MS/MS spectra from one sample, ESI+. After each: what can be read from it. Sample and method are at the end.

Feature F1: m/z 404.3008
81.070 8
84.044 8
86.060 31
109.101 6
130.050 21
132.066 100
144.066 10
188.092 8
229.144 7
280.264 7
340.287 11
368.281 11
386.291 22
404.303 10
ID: C21H42NO6+; most likely C21H41NO6 as [M+H]+. No structure assigned. Estimated probability 0.93. tR 4.5 min.
Annotated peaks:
  404.303 = C21H42NO6+ precursor
  386.291 = C21H40NO5+ (loss of H2O)
  368.281 = C21H38NO4+ (loss of 2 H2O)
  280.264 = C18H34NO+
  229.144 = C12H21O4+
  188.092 = C8H14NO4+
  144.066 = C6H10NO3+
  132.066 = C5H10NO3+
  130.050 = C5H8NO3+
  109.101 = C8H13+
  86.060 = C4H8NO+
  84.044 = C4H6NO+
  81.070 = C6H9+

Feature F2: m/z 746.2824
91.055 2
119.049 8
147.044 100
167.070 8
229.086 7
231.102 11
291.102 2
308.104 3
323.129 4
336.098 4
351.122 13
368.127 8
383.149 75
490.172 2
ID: C40H44NO13+; most likely C40H40O13 as [M+NH4]+. No structure assigned. Estimated probability 0.99. tR 4.4 min.
Annotated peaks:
  383.149 = C22H23O6+
  368.127 = C24H18NO3+
  351.122 = C21H19O5+
  231.102 = C14H15O3+
  229.086 = C14H13O3+
  167.070 = C9H11O3+
  147.044 = C9H7O2+
  119.049 = C8H7O+
Ranked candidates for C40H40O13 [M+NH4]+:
  COc1cc(C2OC(c3cc(OC)c(O)c(OC)c3)C(COC(=O)C=Cc3ccc(O)cc3)C2COC(=O)C=Cc2ccc(O)cc2)cc(OC)c1O, p=0.30
  COc1cc(C2OC(c3cc(OC)c(O)c(OC)c3)C(COC(=O)C=Cc3ccc(O)cc3)C2COC(=O)C=Cc2ccc(O)cc2)cc(CO)c1O, p=0.07
  none of these, p=0.63

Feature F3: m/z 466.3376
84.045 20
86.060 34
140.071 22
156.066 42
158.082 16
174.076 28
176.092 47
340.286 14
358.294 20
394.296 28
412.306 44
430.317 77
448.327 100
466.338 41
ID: C23H48NO8+; most likely C23H47NO8 as [M+H]+. No structure assigned. Estimated probability 0.97. tR 4.4 min.
Annotated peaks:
  466.338 = C23H48NO8+ precursor
  448.327 = C23H46NO7+ (loss of H2O)
  430.317 = C23H44NO6+ (loss of 2 H2O)
  412.306 = C23H42NO5+ (loss of 3 H2O)
  394.296 = C23H40NO4+ (loss of H8O4)
  358.294 = C20H40NO4+
  340.286 = C20H38NO3+
  176.092 = C7H14NO4+
  174.076 = C7H12NO4+
  158.082 = C7H12NO3+
  156.066 = C7H10NO3+
  140.071 = C7H10NO2+
  86.060 = C4H8NO+
  84.045 = C4H6NO+

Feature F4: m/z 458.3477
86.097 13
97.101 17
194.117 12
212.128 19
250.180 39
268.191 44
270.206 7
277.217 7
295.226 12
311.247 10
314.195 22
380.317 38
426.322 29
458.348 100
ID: Best formula C25H47NO6 as [M+H]+; not identified further. tR 4.5 min.
Annotated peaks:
  458.348 = C25H48NO6+ precursor
  426.322 = C24H44NO5+ (loss of CH4O)
  380.317 = C23H42NO3+ (loss of C2H6O3)
  314.195 = C16H28NO5+
  295.226 = C18H31O3+
  270.206 = C15H28NO3+
  268.191 = C15H26NO3+
  250.180 = C15H24NO2+
  212.128 = C11H18NO3+
  194.117 = C11H16NO2+
  97.101 = C7H13+
  86.097 = C5H12N+

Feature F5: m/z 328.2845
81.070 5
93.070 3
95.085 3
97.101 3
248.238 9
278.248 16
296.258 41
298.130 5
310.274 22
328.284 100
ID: Ion formula C19H38NO3+; adduct and structure open. Estimated probability 1.00. tR 4.6 min.
Annotated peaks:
  328.284 = C19H38NO3+ precursor
  310.274 = C19H36NO2+ (loss of H2O)
  296.258 = C18H34NO2+ (loss of CH4O)
  278.248 = C18H32NO+ (loss of CH6O2)
  248.238 = C17H30N+ (loss of C2H8O3)
  97.101 = C7H13+
  95.085 = C7H11+
  93.070 = C7H9+
  81.070 = C6H9+

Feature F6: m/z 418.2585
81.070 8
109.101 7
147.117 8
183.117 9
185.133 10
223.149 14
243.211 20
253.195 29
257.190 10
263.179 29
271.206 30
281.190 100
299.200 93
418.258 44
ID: Ion formula C24H36NO5+; adduct and structure open. Estimated probability 0.93. tR 4.3 min.
Annotated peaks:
  418.258 = C24H36NO5+ precursor
  299.200 = C20H27O2+
  281.190 = C20H25O+
  271.206 = C19H27O+
  257.190 = C18H25O+
  253.195 = C19H25+
  243.211 = C18H27+
  223.149 = C17H19+
  185.133 = C14H17+
  183.117 = C14H15+
  147.117 = C11H15+
  109.101 = C8H13+
  81.070 = C6H9+

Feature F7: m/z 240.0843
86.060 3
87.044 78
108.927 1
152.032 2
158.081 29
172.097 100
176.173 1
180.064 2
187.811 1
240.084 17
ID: C9H15NNaO5+; most likely C9H15NO5 as [M+Na]+. No structure assigned. Likely class: Carboxylic acids and derivatives. This ion alone may not settle the call. Estimated probability 0.92. tR 4.5 min.
Annotated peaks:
  240.084 = C9H15NNaO5+ precursor
  172.097 = C8H14NO3+ (loss of CHNaO2)
  158.081 = C7H12NO3+ (loss of C2H3NaO2)
  87.044 = C4H7O2+

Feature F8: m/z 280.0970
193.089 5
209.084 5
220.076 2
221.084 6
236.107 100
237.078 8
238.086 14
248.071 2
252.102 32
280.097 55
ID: Ion formula probably C17H14NO3+. Estimated probability 0.69. tR 4.4 min.
Annotated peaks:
  280.097 = C17H14NO3+ precursor
  252.102 = C16H14NO2+ (loss of CO)
  238.086 = C15H12NO2+ (loss of C2H2O)
  236.107 = C16H14NO+ (loss of CO2)

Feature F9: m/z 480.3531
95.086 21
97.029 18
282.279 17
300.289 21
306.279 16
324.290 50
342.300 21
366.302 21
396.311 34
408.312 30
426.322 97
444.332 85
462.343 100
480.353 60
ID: Ion formula C24H50NO8+; adduct and structure open. Estimated probability 0.99. tR 4.4 min.
Annotated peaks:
  480.353 = C24H50NO8+ precursor
  462.343 = C24H48NO7+ (loss of H2O)
  444.332 = C24H46NO6+ (loss of 2 H2O)
  426.322 = C24H44NO5+ (loss of 3 H2O)
  408.312 = C24H42NO4+ (loss of H8O4)
  396.311 = C23H42NO4+ (loss of CH8O4)
  366.302 = C22H40NO3+
  342.300 = C20H40NO3+
  300.289 = C18H38NO2+
  282.279 = C18H36NO+
  97.029 = C5H5O2+
  95.086 = C7H11+

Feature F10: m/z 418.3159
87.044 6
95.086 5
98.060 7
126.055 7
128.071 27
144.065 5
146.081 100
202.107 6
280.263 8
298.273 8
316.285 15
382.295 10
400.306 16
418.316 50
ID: Ion formula C22H44NO6+; adduct and structure open. Estimated probability 0.97. tR 4.5 min.
Annotated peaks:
  418.316 = C22H44NO6+ precursor
  400.306 = C22H42NO5+ (loss of H2O)
  382.295 = C22H40NO4+ (loss of 2 H2O)
  316.285 = C18H38NO3+
  298.273 = C18H36NO2+
  280.263 = C18H34NO+
  202.107 = C9H16NO4+
  146.081 = C6H12NO3+
  144.065 = C6H10NO3+
  128.071 = C6H10NO2+
  126.055 = C6H8NO2+
  98.060 = C5H8NO+
  95.086 = C7H11+
  87.044 = C4H7O2+

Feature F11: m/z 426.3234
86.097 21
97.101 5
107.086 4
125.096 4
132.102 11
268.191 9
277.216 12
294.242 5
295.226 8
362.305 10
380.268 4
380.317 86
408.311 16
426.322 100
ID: Ion formula C24H44NO5+; adduct and structure open. Estimated probability 0.99. tR 4.4 min.
Annotated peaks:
  426.322 = C24H44NO5+ precursor
  408.311 = C24H42NO4+ (loss of H2O)
  380.317 = C23H42NO3+ (loss of CH2O2)
  362.305 = C23H40NO2+ (loss of CH2O2 + H2O)
  295.226 = C18H31O3+
  294.242 = C18H32NO2+
  277.216 = C18H29O2+
  268.191 = C15H26NO3+
  132.102 = C6H14NO2+
  125.096 = C8H13O+
  107.086 = C8H11+
  97.101 = C7H13+
  86.097 = C5H12N+

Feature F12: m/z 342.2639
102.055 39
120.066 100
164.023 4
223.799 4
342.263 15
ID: Ion formula C19H36NO4+; adduct and structure open. Likely class: Carboxylic acids and derivatives. Estimated probability 0.93. tR 4.3 min.
Annotated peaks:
  342.263 = C19H36NO4+ precursor
  120.066 = C4H10NO3+
  102.055 = C4H8NO2+

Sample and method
Sample origin: Zea mays, Bacillus subtilis
Instrument: Q-Exactive
Study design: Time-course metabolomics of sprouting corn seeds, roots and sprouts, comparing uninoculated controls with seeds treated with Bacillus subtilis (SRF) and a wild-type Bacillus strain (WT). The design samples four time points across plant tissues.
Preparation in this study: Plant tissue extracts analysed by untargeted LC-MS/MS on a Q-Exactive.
Sample: material: seed; time: time point T4
Title: Corn Time Laps II
Keywords: plant microbe interaction, non-targted metabolomics
